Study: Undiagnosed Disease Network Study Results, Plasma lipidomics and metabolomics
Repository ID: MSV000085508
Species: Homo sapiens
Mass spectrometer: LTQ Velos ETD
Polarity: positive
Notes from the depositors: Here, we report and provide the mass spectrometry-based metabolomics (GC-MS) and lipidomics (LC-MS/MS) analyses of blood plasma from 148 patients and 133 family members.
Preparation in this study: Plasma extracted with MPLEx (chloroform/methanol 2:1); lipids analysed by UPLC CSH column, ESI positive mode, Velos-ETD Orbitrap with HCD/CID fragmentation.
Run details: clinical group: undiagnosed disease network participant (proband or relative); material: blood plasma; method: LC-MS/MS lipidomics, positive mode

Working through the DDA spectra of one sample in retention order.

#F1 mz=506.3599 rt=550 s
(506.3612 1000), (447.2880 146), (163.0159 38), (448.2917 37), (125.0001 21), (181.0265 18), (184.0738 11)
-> Losses: C3H9N (trimethylamine) to 447.2880. [M+H]+ of LPC O-18:2, C26H52NO6P; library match, given at the level the spectrum supports. The chain is known only by its carbons and double bonds. Compound class: ether lysophosphatidylcholine.

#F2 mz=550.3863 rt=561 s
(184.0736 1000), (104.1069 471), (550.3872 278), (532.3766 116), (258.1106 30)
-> Fragment formulas: 532.3766 C28H55NO6P+, 184.0736 C5H15NO4P+, 104.1069 C5H14NO+. Fragments are those of a lysophosphatidylcholine. Mass fits LPC 20:1, C28H56NO7P, as [M+H]+. Double-bond position and branching are not determined.

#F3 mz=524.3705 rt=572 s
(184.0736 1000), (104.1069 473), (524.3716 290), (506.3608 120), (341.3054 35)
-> Fragments: 506.3608 C26H53NO6P+, 184.0736 C5H15NO4P+, 104.1069 C5H14NO+. Lipid: LPC 18:0 (C26H54NO7P, [M+H]+). Branching and the place of the chain on the backbone are not determined.

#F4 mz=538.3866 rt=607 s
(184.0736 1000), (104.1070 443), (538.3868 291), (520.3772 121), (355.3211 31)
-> Assigned ions: 520.3772 C27H55NO6P+, 184.0736 C5H15NO4P+, 104.1070 C5H14NO+. lysophosphatidylcholine; LPC 19:0; C27H56NO7P; [M+H]+.

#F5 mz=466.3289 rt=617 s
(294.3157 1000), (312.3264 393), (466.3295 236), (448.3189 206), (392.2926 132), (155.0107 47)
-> Peaks explained: 448.3189 C23H47NO5P+, 312.3264 C20H42NO+, 294.3157 C20H40N+. Likely formula C23H48NO6P ([M+H]+, ion C23H49NO6P+). Likely class: Glycerophospholipids.

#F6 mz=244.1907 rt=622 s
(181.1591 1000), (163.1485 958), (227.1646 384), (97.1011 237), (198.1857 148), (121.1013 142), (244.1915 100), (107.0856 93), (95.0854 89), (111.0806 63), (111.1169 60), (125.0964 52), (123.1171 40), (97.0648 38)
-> Peaks explained: 227.1646 C13H23O3+, 181.1591 C12H21O+, 163.1485 C12H19+, 97.1011 C7H13+. The ion is C13H26NO3+.

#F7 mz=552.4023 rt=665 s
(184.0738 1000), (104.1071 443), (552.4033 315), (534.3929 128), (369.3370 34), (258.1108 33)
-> Peaks explained: 534.3929 C28H57NO6P+, 184.0738 C5H15NO4P+, 104.1071 C5H14NO+. Level 3: LPC 20:0 | C28H58NO7P | [M+H]+.

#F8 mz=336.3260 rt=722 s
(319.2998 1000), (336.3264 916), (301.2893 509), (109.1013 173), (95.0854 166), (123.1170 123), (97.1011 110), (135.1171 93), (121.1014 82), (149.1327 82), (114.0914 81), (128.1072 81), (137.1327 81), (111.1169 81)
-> Fragment formulas: 319.2998 C22H39O+, 301.2893 C22H37+. The ion is C22H42NO+.

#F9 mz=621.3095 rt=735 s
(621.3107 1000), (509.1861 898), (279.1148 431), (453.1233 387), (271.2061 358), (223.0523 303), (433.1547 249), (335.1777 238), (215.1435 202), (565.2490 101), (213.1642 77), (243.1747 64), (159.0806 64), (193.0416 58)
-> Fragment formulas: 509.1861 C25H35O7P2+, 453.1233 C21H27O7P2+, 279.1148 C15H20O3P+. Likely formula C33H50O7P2 ([M+H]+, ion C33H51O7P2+). Likely class: Benzene and substituted derivatives.
Chance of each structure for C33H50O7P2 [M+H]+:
  CC(C)(C)c1ccc(OP2OCC3(CO2)COP(=O)(Oc2ccc(C(C)(C)C)cc2C(C)(C)C)OC3)c(C(C)(C)C)c1, p=0.30
  CC(C)(C)c1ccc(OP2(=O)OCC3(CO2)COP(=O)(c2ccc(C(C)(C)C)cc2C(C)(C)C)OC3)c(C(C)(C)C)c1 (in silico), p=0.04
  none of these, p=0.66

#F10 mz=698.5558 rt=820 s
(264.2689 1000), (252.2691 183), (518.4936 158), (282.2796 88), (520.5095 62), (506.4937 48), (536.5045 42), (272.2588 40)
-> Assigned ions: 264.2689 C18H34N+, 252.2691 C17H34N+. [M+H]+ of HexCer 18:1;O2/16:1, C40H75NO8 (rule-based lipid annotation).

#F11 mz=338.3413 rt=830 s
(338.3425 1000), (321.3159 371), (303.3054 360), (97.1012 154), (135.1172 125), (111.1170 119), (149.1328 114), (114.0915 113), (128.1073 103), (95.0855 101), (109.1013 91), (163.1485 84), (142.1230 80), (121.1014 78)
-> Fragment formulas: 321.3159 C22H41O+, 303.3054 C22H39+, 135.1172 C10H15+, 97.1012 C7H13+. FA 22:1 amide, C22H43NO, [M+H]+ (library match). The chain is known only by its carbons and double bonds. Compound class: fatty acid amide.

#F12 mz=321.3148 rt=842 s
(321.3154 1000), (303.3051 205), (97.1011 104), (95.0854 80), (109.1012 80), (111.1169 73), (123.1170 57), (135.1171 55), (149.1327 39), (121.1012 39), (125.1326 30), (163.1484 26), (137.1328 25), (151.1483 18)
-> Level 3: related to the [M+H-H2O]+ ion of Lactobacillic acid, CCCCCCC1CC1CCCCCCCCCC(=O)O, with +C3H6 (+42.0470 Da). That gives C22H41O+.

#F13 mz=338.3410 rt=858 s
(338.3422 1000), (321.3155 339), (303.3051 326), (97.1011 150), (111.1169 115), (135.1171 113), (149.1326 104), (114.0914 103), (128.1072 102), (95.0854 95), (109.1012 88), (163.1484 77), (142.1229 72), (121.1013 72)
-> Main product ions: 321.3155 C22H41O+, 303.3051 C22H39+, 149.1326 C11H17+, 135.1171 C10H15+, 111.1169 C8H15+, 97.1011 C7H13+. FA 22:1 amide, C22H43NO, [M+H]+ (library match). The chain is known only by its carbons and double bonds. Belongs to fatty acid amide.

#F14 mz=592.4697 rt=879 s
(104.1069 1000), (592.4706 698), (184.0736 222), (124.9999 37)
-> Fragment formulas: 184.0736 C5H15NO4P+, 104.1069 C5H14NO+. [M+H]+ of LPC O-24:1, C32H66NO6P.

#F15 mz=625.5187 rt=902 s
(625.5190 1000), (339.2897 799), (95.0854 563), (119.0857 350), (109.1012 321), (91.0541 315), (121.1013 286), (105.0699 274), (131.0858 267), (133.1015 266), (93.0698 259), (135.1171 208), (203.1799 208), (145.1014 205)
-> Fragments: 339.2897 C21H39O3+, 119.0857 C9H11+, 95.0854 C7H11+. Likely formula C41H70O5 ([M+H-H2O]+, ion C41H69O4+). Likely class: Glycerolipids.

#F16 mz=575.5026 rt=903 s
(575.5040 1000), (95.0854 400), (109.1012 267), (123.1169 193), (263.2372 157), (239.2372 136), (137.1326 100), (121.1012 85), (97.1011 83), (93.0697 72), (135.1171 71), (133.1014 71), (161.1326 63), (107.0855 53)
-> Fragments: 263.2372 C18H31O+, 123.1169 C9H15+, 109.1012 C8H13+, 95.0854 C7H11+. The ion is C37H67O4+. Likely class: Glycerolipids.

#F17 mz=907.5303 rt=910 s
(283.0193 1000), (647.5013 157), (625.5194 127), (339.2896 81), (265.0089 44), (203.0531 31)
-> Fragment formulas: 339.2896 C21H39O3+, 283.0193 C6H13NaO9P+, 265.0089 C6H11NaO8P+. Likely formula C47H81O13P ([M+Na]+, ion C47H81NaO13P+). Likely class: Glycerophospholipids.

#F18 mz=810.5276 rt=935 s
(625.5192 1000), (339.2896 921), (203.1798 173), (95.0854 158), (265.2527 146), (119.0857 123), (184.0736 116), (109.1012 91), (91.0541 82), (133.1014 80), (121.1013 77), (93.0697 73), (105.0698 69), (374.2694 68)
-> Peaks explained: 339.2896 C21H39O3+, 265.2527 C18H33O+, 203.1798 C15H23+, 119.0857 C9H11+, 109.1012 C8H13+, 95.0854 C7H11+. Lipid: PS 38:5 (C44H76NO10P, [M+H]+).

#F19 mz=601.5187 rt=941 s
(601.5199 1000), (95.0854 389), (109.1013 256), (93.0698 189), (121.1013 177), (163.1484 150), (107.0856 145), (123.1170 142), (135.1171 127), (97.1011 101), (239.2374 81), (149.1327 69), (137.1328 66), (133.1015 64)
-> Assigned ions: 109.1013 C8H13+, 95.0854 C7H11+. Likely formula C39H70O5 ([M+H-H2O]+, ion C39H69O4+). Likely class: Glycerolipids.

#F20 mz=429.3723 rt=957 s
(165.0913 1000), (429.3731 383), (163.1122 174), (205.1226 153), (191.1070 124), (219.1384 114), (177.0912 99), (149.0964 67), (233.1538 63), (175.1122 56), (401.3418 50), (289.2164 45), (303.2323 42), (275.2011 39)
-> Peaks explained: 165.0913 C10H13O2+, 163.1122 C11H15O+. The ion is C29H49O2+. Likely class: Prenol lipids.

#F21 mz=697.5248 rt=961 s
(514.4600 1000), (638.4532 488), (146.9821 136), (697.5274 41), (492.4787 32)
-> Peaks explained: 638.4532 C34H66NNaO6P+, 514.4600 C32H61NNaO2+, 146.9821 C2H5NaO4P+. [M+Na]+ of SM 32:1;O2, C37H75N2O6P.

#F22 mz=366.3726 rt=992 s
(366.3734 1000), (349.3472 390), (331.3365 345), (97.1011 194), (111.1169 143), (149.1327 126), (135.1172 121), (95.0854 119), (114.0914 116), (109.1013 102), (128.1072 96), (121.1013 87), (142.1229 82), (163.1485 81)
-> Assigned ions: 349.3472 C24H45O+, 331.3365 C24H43+. Likely formula C24H47NO ([M+H]+, ion C24H48NO+). Likely class: Fatty Acyls.

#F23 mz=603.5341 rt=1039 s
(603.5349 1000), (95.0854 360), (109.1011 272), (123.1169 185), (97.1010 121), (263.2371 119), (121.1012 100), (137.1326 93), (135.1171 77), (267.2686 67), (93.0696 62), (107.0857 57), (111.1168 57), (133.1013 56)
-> Main product ions: 123.1169 C9H15+, 109.1011 C8H13+, 95.0854 C7H11+. Likely formula C39H72O5 ([M+H-H2O]+, ion C39H71O4+). Likely class: Glycerolipids.

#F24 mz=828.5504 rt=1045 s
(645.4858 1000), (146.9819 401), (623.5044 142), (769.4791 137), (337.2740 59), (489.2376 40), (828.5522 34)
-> Peaks explained: 623.5044 C41H67O4+, 146.9819 C2H5NaO4P+. Likely formula C46H80NO8P ([M+Na]+, ion C46H80NNaO8P+). Likely class: Glycerophospholipids.

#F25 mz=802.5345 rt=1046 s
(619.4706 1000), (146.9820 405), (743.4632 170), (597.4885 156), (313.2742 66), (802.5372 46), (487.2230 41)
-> Fragment formulas: 743.4632 C41H69NaO8P+, 597.4885 C39H65O4+, 487.2230 C25H37NaO6P+, 313.2742 C19H37O3+, 146.9820 C2H5NaO4P+. Likely formula C44H78NO8P ([M+Na]+, ion C44H78NNaO8P+). Likely class: Glycerophospholipids.

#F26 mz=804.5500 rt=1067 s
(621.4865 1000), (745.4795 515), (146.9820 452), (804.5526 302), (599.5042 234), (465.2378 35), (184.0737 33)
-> Main product ions: 745.4795 C41H71NaO8P+, 599.5042 C39H67O4+, 146.9820 C2H5NaO4P+. Likely formula C44H80NO8P ([M+Na]+, ion C44H80NNaO8P+). Likely class: Glycerophospholipids.

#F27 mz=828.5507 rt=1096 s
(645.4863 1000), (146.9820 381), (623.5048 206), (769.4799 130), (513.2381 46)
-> Fragment formulas: 623.5048 C41H67O4+, 146.9820 C2H5NaO4P+. Likely formula C46H80NO8P ([M+Na]+, ion C46H80NNaO8P+). Likely class: Glycerophospholipids.

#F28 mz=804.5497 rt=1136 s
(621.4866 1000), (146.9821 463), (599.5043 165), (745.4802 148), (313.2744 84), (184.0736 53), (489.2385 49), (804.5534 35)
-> Assigned ions: 745.4802 C41H71NaO8P+, 599.5043 C39H67O4+, 489.2385 C25H39NaO6P+, 313.2744 C19H37O3+, 146.9821 C2H5NaO4P+. Likely formula C44H80NO8P ([M+Na]+, ion C44H80NNaO8P+). Likely class: Glycerophospholipids.

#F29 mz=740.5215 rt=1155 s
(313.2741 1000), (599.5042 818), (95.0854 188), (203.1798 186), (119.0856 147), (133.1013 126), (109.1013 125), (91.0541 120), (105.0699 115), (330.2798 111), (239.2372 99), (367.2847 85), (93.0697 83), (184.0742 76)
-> Fragment formulas: 599.5042 C39H67O4+, 313.2741 C19H37O3+. The ion is C41H75NO8P+. Likely class: Glycerophospholipids.

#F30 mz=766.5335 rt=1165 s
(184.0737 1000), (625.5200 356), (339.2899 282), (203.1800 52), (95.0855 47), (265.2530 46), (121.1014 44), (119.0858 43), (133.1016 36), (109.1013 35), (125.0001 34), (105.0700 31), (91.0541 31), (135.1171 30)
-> Fragments: 625.5200 C41H69O4+, 339.2899 C21H39O3+, 265.2530 C18H33O+, 203.1800 C15H23+, 184.0737 C5H15NO4P+, 95.0855 C7H11+. The ion is C43H77NO8P+. Likely class: Glycerophospholipids.

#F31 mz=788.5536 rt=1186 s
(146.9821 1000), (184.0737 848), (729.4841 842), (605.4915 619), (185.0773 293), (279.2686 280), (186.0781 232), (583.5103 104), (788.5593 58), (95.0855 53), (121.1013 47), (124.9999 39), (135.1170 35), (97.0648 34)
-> Peaks explained: 729.4841 C41H71NaO7P+, 583.5103 C39H67O3+, 279.2686 C19H35O+, 146.9821 C2H5NaO4P+. [M+Na]+ of PC O-36:5, C44H80NO7P.

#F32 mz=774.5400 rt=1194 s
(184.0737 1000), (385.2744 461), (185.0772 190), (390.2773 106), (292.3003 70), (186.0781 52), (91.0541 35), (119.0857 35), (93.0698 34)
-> Main product ions: 385.2744 C25H37O3+, 184.0737 C5H15NO4P+. The ion is C45H77NO7P+. Likely class: Glycerophospholipids.

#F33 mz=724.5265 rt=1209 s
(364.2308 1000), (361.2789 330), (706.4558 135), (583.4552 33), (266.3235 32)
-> The ion is C41H75NO7P+. Likely class: Glycerophospholipids.
